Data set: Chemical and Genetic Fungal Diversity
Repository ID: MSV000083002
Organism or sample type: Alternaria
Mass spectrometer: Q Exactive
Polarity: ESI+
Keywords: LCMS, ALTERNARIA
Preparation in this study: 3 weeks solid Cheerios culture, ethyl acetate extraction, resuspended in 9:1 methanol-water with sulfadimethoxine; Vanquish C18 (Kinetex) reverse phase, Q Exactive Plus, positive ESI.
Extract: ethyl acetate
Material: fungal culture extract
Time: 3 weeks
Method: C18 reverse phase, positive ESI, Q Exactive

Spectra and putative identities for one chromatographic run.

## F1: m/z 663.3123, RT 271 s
strong (>30%): 343.151 [C18H24NaO5+]
medium (5-30%): 163.036 [C7H8NaO3+] 203.104 [C11H16NaO2+] 344.154
Assignment: Ion formula C36H48NaO10+; adduct and structure open.

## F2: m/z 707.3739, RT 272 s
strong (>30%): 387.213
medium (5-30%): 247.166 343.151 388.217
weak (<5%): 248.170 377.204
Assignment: Unknown.

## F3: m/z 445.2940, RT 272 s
strong (>30%): 85.064 285.184 [C19H25O2+] 303.195 [C19H27O3+] 409.273 [C27H37O3+] 427.283 [C27H39O4+] 445.294 [precursor]
medium (5-30%): 113.060 [C6H9O2+] 267.174 [C19H23O+] 296.065 313.216 [C21H29O2+] 315.231 [C21H31O2+] 390.070 391.262 [C27H35O2+] 410.276
Assignment: Ion formula C27H41O5+; adduct and structure open.

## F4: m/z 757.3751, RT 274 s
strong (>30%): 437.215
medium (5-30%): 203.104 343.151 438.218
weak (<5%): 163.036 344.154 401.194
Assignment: Unassigned.

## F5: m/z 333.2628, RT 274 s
strong (>30%): 81.070 [C6H9+] 95.085 [C7H11+] 109.101 [C8H13+] 279.231 [C18H31O2+]
medium (5-30%): 67.054 [C5H7+] 69.070 [C5H9+] 121.101 123.117 [C9H15+] 133.101 [C10H13+] 135.117 [C10H15+] 175.148 [C13H19+] 261.221 [C18H29O+] 293.058 315.194
Assignment: Likely formula C18H36O5 ([M+H]+, ion C18H37O5+). Likely class: Fatty Acyls.

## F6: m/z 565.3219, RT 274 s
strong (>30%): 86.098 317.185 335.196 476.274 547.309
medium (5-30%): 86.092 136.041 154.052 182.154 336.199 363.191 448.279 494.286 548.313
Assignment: Unassigned.

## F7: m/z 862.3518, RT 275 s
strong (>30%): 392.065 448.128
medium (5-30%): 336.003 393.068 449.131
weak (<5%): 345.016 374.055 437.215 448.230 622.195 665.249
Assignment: Unknown.

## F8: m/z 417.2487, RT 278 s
strong (>30%): 58.065 [C3H8N+] 134.096 [C9H12N+] 143.081 [C6H11N2O2+]
medium (5-30%): 115.086 [C5H11N2O+] 135.100 219.112 [C12H15N2O2+] 238.154 [C12H20N3O2+] 256.164 304.165 [C16H22N3O3+] 329.185 [C19H25N2O3+] 417.249 [precursor]
weak (<5%): 171.149 [C9H19N2O+] 210.160 [C11H20N3O+] 314.185 [C18H24N3O2+]
Assignment: Likely formula C22H32N4O4 ([M+H]+, ion C22H33N4O4+). Likely class: Carboxylic acids and derivatives.
Possible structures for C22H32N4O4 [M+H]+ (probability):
  CC(C)CC1N=C(O)C(C)N(C)C(=O)CN=C(O)C(Cc2ccccc2)N(C)C1=O, p=0.14
  CC(C)CC1NC(=O)C(Cc2ccccc2)N(C)C(=O)CNC(=O)C(C)N(C)C1=O (in silico), p=0.03
  other, p=0.83

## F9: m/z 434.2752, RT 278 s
strong (>30%): 58.065 [C3H8N+] 134.096 [C9H12N+] 143.081 [C6H11N2O2+] 304.165 [C16H22N3O3+] 378.050 417.247
medium (5-30%): 115.086 [C5H11N2O+] 219.113 [C12H15N2O2+] 238.155 [C12H20N3O2+] 359.041 377.051 416.062 417.187 418.253
Assignment: Likely formula C22H32N4O4 ([M+NH4]+, ion C22H36N5O4+). Likely class: Carboxylic acids and derivatives.

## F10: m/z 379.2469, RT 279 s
strong (>30%): 95.049 [C6H7O+] 109.101 [C8H13+] 119.085 [C9H11+] 121.101 123.044 [C7H7O2+] 145.101 [C11H13+] 147.116 [C11H15+] 155.070 [C8H11O3+] 187.148 [C14H19+] 189.163 [C14H21+] 311.200 [C21H27O2+] 343.226 [C22H31O3+] 361.237 [C22H33O4+] 379.246 [precursor]
Assignment: Ion formula C22H35O5+; adduct and structure open. Likely class: Prenol lipids.

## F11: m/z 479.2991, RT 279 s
strong (>30%): 85.065 [C5H9O+] 113.060 [C6H9O2+] 283.169 313.216 [C21H29O2+] 425.268 [C27H37O4+] 443.278 [C27H39O5+] 461.289 [C27H41O6+] 479.296 [precursor]
medium (5-30%): 295.205 301.179 [C19H25O3+] 331.227 [C21H31O3+] 403.247 [C24H35O5+] 407.257 [C27H35O3+] 439.231
Assignment: Ion formula C27H43O7+; adduct and structure open. Likely class: Steroids and steroid derivatives.

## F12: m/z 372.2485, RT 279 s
strong (>30%): 97.101 [C7H13+] 266.175 [C15H24NO3+]
medium (5-30%): 55.054 [C4H7+] 69.070 [C5H9+] 115.086 [C5H11N2O+] 123.080 [C8H11O+] 125.096 [C8H13O+] 140.070 [C7H10NO2+] 141.066 [C6H9N2O2+] 142.086 [C7H12NO2+] 161.092 [C6H13N2O3+] 167.143 [C11H19O+] 284.185 [C15H26NO4+] 355.222 [C18H31N2O5+]
Assignment: Likely formula C18H30N2O5 ([M+NH4]+, ion C18H34N3O5+).

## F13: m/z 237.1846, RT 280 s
strong (>30%): 69.070 [C5H9+] 81.070 [C6H9+] 95.085 [C7H11+] 109.101 [C8H13+] 196.097 201.163 [C15H21+] 219.174 [C15H23O+] 237.184 [precursor]
medium (5-30%): 107.085 [C8H11+] 121.101 135.117 [C10H15+] 159.116 [C12H15+] 161.132 [C12H17+] 197.081
Assignment: Likely formula C15H24O2 ([M+H]+, ion C15H25O2+).
Possible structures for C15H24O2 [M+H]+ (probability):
  CC(C)=CCCC(C)C12C=CC(C)(CC1)OO2, p=0.17
  other, p=0.83

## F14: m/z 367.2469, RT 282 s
strong (>30%): 71.085 [C5H11+] 99.080 [C6H11O+] 121.101 127.112 [C8H15O+] 133.101 [C10H13+] 141.091 [C8H13O2+] 149.096 [C10H13O+] 159.117 [C12H15+] 177.127 [C12H17O+] 179.106 [C11H15O2+] 275.200 [C18H27O2+] 367.247 [precursor]
medium (5-30%): 107.085 [C8H11+] 161.096 [C11H13O+]
Assignment: Ion formula C21H35O5+; adduct and structure open.

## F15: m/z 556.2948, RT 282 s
strong (>30%): 71.085 [C5H11+] 99.080 [C6H11O+]
medium (5-30%): 69.033 [C4H5O+] 97.028 [C5H5O2+] 109.028 [C6H5O2+] 127.039 [C6H7O3+] 183.101 [C10H15O3+] 243.122 [C12H19O5+] 341.195 359.206 [C18H31O7+]
weak (<5%): 81.033 85.028 100.084 225.112 [C12H17O4+]
Assignment: Likely formula C24H42O13 ([M+NH4]+, ion C24H46NO13+). Likely class: Saccharolipids.
Possible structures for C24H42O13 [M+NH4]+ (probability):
  CCC(C)CC(=O)OC1C(CO)OC(OC2(CO)OC(CO)C(O)C2O)C(OC(=O)CC(C)CC)C1O, p=0.08
  CCCCCC(=O)OC1C(O)OC(COC2OC(CO)C(OC(=O)CCCCC)C(O)C2O)C(O)C1O, p=0.04
  CCCCCC(=O)OCC1OC(OC2OC(COC(=O)CCCCC)C(O)C(O)C2O)C(O)C(O)C1O, p=0.04
  CCCCCC(=O)OC1C(O)C(O)OC(COC2OC(CO)C(O)C(OC(=O)CCCCC)C2O)C1O, p=0.03
  other, p=0.81

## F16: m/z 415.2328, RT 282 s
strong (>30%): 58.065 [C3H8N+] 312.170 [C18H22N3O2+]
medium (5-30%): 74.096 132.081 [C9H10N+] 171.149 [C9H19N2O+] 189.102 [C11H13N2O+] 199.144 [C10H19N2O2+] 217.097 [C12H13N2O2+] 238.155 [C12H20N3O2+] 256.180 [C16H22N3+] 302.150 [C16H20N3O3+] 330.180 [C18H24N3O3+] 358.212 [C20H28N3O3+] 415.237 [precursor]
Assignment: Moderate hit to Tentoxin, O=C1NC(CC(C)C)C(=O)N(C)C(=Cc2ccccc2)C(=O)NCC(=O)N(C)C1C; C22H30N4O4 as [M+H]+. The formula is firmer than the structure. Class: Organic acids and derivatives > Carboxylic acids and derivatives.

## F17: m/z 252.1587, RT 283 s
strong (>30%): 97.101 [C7H13+] 125.096 [C8H13O+]
medium (5-30%): 55.054 [C4H7+] 69.070 [C5H9+] 100.075 [C5H10NO+] 128.070 [C6H10NO2+] 138.091 [C8H12NO+] 156.102 [C8H14NO2+] 167.143 [C11H19O+] 195.138 [C12H19O2+] 224.164 [C13H22NO2+] 252.159 [precursor]
weak (<5%): 139.111 [C9H15O+] 199.086
Assignment: Ion formula C14H22NO3+; adduct and structure open.

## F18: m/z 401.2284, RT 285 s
strong (>30%): 247.166 [C14H24NaO2+] 401.229 [precursor]
medium (5-30%): 177.052 [C8H10NaO3+] 248.170
Assignment: Likely formula C22H34O5 ([M+Na]+, ion C22H34NaO5+). Likely class: Prenol lipids.
Possible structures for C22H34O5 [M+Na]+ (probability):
  Tricycloalternarene 7b, COC1CCC2=C(CC3C(C(C)CCC(O)C(C)(C)O)=CCC3(C)O2)C1=O, p=0.09
  Tricycloalternarene 7a, COC1CCC(=O)C2=C1OC1(C)CC=C(C(C)CCC(O)C(C)(C)O)C1C2, p=0.07
  other, p=0.84

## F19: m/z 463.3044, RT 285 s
strong (>30%): 285.184 [C19H25O2+] 303.195 [C19H27O3+] 427.283 [C27H39O4+] 445.294 [C27H41O5+] 463.305 [precursor]
medium (5-30%): 85.065 [C5H9O+] 113.059 [C6H9O2+] 121.065 [C8H9O+] 179.106 [C11H15O2+] 267.174 304.198 387.252 [C24H35O4+] 409.273 [C27H37O3+] 446.298
Assignment: Ion formula C27H43O6+; adduct and structure open. Likely class: Steroids and steroid derivatives.

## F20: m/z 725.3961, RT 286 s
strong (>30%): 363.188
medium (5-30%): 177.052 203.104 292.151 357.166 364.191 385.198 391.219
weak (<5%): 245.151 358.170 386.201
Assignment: Unknown.

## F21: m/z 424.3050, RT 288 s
strong (>30%): 189.163 [C14H21+] 343.226 [C22H31O3+] 361.236 [C22H33O4+]
medium (5-30%): 95.049 [C6H7O+] 109.101 [C8H13+] 119.085 [C9H11+] 121.101 123.044 [C7H7O2+] 155.070 [C8H11O3+] 187.148 [C14H19+] 311.200 [C21H27O2+] 362.240 379.247 [C22H35O5+] 407.254
Assignment: Likely formula C24H38O5 ([M+NH4]+, ion C24H42NO5+). Likely class: Prenol lipids.

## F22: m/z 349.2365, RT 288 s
strong (>30%): 81.070 [C6H9+] 109.101 [C8H13+] 123.044 [C7H7O2+] 209.190 [C14H25O+] 221.117 [C13H17O3+] 331.226 [C21H31O3+] 349.236 [precursor]
medium (5-30%): 85.065 [C5H9O+] 95.049 [C6H7O+] 95.085 [C7H11+] 141.054 [C7H9O3+] 185.096 [C13H13O+] 203.106 [C13H15O2+] 313.215 [C21H29O2+]
Assignment: Ion formula C21H33O4+; adduct and structure open. Likely class: Prenol lipids.

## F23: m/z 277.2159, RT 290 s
strong (>30%): 95.085 [C7H11+] 111.044 [C6H7O2+] 277.216 [precursor]
medium (5-30%): 67.054 [C5H7+] 81.070 [C6H9+] 93.070 [C7H9+] 105.070 [C8H9+] 107.085 [C8H11+] 109.101 [C8H13+] 121.101 135.117 [C10H15+] 147.117 [C11H15+] 149.132 [C11H17+] 259.205 [C18H27O+]
Assignment: Ion formula C18H29O2+; adduct and structure open.

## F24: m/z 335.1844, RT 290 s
strong (>30%): 95.049 [C6H7O+] 123.044 [C7H7O2+] 163.111 [C11H15O+] 181.122 [C11H17O2+] 257.153 [C17H21O2+] 267.138 [C18H19O2+] 285.148 [C18H21O3+] 317.174 [C19H25O4+] 335.184 [precursor]
medium (5-30%): 121.101 155.070 [C8H11O3+] 161.096 [C11H13O+] 239.143 [C17H19O+] 303.158 [C18H23O4+]
Assignment: Ion formula C19H27O5+; adduct and structure open.

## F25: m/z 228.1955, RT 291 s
strong (>30%): 81.070 [C6H9+] 83.085 [C6H11+] 95.085 [C7H11+] 97.101 [C7H13+] 109.101 [C8H13+] 175.148 [C13H19+] 193.158 [C13H21O+]
medium (5-30%): 55.054 [C4H7+] 67.054 [C5H7+] 69.070 [C5H9+] 119.085 [C9H11+] 133.101 [C10H13+] 154.050 228.196 [precursor]
Assignment: Ion formula C13H26NO2+; adduct and structure open. Likely class: Fatty Acyls.

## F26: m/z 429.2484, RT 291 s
strong (>30%): 72.081 [C4H10N+] 312.170 [C18H22N3O2+]
medium (5-30%): 132.081 [C9H10N+] 185.165 [C10H21N2O+] 189.102 [C11H13N2O+] 213.160 [C11H21N2O2+] 217.097 [C12H13N2O2+] 252.170 [C13H22N3O2+] 256.180 [C16H22N3+] 316.165 [C17H22N3O3+] 330.181 [C18H24N3O3+] 372.227 [C21H30N3O3+] 411.288 429.247 [precursor]
Assignment: Likely formula C23H32N4O4 ([M+H]+, ion C23H33N4O4+). Likely class: Carboxylic acids and derivatives.
Possible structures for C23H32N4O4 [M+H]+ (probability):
  CCC1C(=O)NC(CC(C)C)C(=O)N(C)C(=Cc2ccccc2)C(=O)NCC(=O)N1C (in silico), p=0.10
  other, p=0.90

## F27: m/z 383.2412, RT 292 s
strong (>30%): 81.070 [C6H9+] 95.085 [C7H11+] 109.101 [C8H13+] 119.085 [C9H11+] 133.101 [C10H13+] 147.116 [C11H15+] 187.148 [C14H19+] 201.127 [C14H17O+] 243.136 243.174 259.206 [C18H27O+] 329.211 [C21H29O3+] 347.221 [C21H31O4+] 365.231 [C21H33O5+]
Assignment: Likely formula C21H34O6 ([M+H]+, ion C21H35O6+).

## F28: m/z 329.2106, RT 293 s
strong (>30%): 121.101 145.101 [C11H13+] 163.111 [C11H15O+] 181.122 [C11H17O2+] 311.199 [C21H27O2+] 329.210 [precursor]
medium (5-30%): 81.070 [C6H9+] 95.085 [C7H11+] 107.085 [C8H11+] 109.101 [C8H13+] 119.085 [C9H11+] 133.101 [C10H13+] 135.117 [C10H15+] 293.184
Assignment: Ion formula C21H29O3+; adduct and structure open. Co-elutes with F27, which gives this ion as a fragment: possibly formed in the source.

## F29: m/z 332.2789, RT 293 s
strong (>30%): 250.252 [C17H32N+] 268.263 [C17H34NO+] 296.258 [C18H34NO2+] 314.268 [C18H36NO3+]
medium (5-30%): 69.070 [C5H9+] 74.024 [C2H4NO2+] 81.070 [C6H9+] 95.085 [C7H11+] 109.101 [C8H13+] 121.101 135.117 [C10H15+] 161.096 [C11H13O+] 179.106 [C11H15O2+] 315.271
Assignment: Likely formula C18H37NO4 ([M+H]+, ion C18H38NO4+). Likely class: Fatty Acyls.
Possible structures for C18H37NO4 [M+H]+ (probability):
  Simplifungin, CCCCCCC(O)CCCCCCCCC(O)C(N)C(=O)O, p=0.10
  CCCCCCCCCCCCCC(O)CC(O)C(N)C(=O)O (in silico), p=0.03
  other, p=0.87

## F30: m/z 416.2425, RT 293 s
strong (>30%): 58.065 [C3H8N+] 84.044 [C4H6NO+] 152.034 [C7H6NO3+] 170.044 [C7H8NO4+] 173.132 [C13H17+] 188.055 [C7H10NO5+] 210.112 [C11H16NO3+] 229.195 [C17H25+] 370.237 [C23H32NO3+] 380.221 [C24H30NO3+] 398.231 [C24H32NO4+] 416.243 [precursor]
medium (5-30%): 102.055 [C4H8NO2+] 201.163 [C15H21+]
Assignment: Likely formula C24H33NO5 ([M+H]+, ion C24H34NO5+).

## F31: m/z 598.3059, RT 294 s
strong (>30%): 71.085 [C5H11+] 99.080 [C6H11O+] 127.039 [C6H7O3+]
medium (5-30%): 69.033 [C4H5O+] 81.033 [C5H5O+] 85.028 [C4H5O2+] 97.028 [C5H5O2+] 109.028 [C6H5O2+] 145.049 [C6H9O4+] 187.060 [C8H11O5+] 205.070 [C8H13O6+] 243.065 [C14H11O4+] 243.122 [C12H19O5+] 261.133 [C12H21O6+]
Assignment: Likely formula C26H44O14 ([M+NH4]+, ion C26H48NO14+). Likely class: Saccharolipids.

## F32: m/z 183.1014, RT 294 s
strong (>30%): 141.054 [C7H9O3+] 183.101 [precursor]
medium (5-30%): 123.044 [C7H7O2+] 142.058 165.091 [C10H13O2+]
weak (<5%): 139.075
Assignment: Ion formula C10H15O3+; adduct and structure open.

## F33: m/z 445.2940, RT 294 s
strong (>30%): 85.065 [C5H9O+] 285.184 [C19H25O2+] 303.195 [C19H27O3+] 409.272 [C27H37O3+] 427.283 [C27H39O4+] 445.293 [precursor]
medium (5-30%): 67.054 [C5H7+] 97.065 [C6H9O+] 113.059 [C6H9O2+] 267.174 [C19H23O+] 315.231 [C21H31O2+] 369.241 [C24H33O3+] 390.070 391.262 [C27H35O2+]
Assignment: Ion formula C27H41O5+; adduct and structure open. Likely class: Steroids and steroid derivatives.
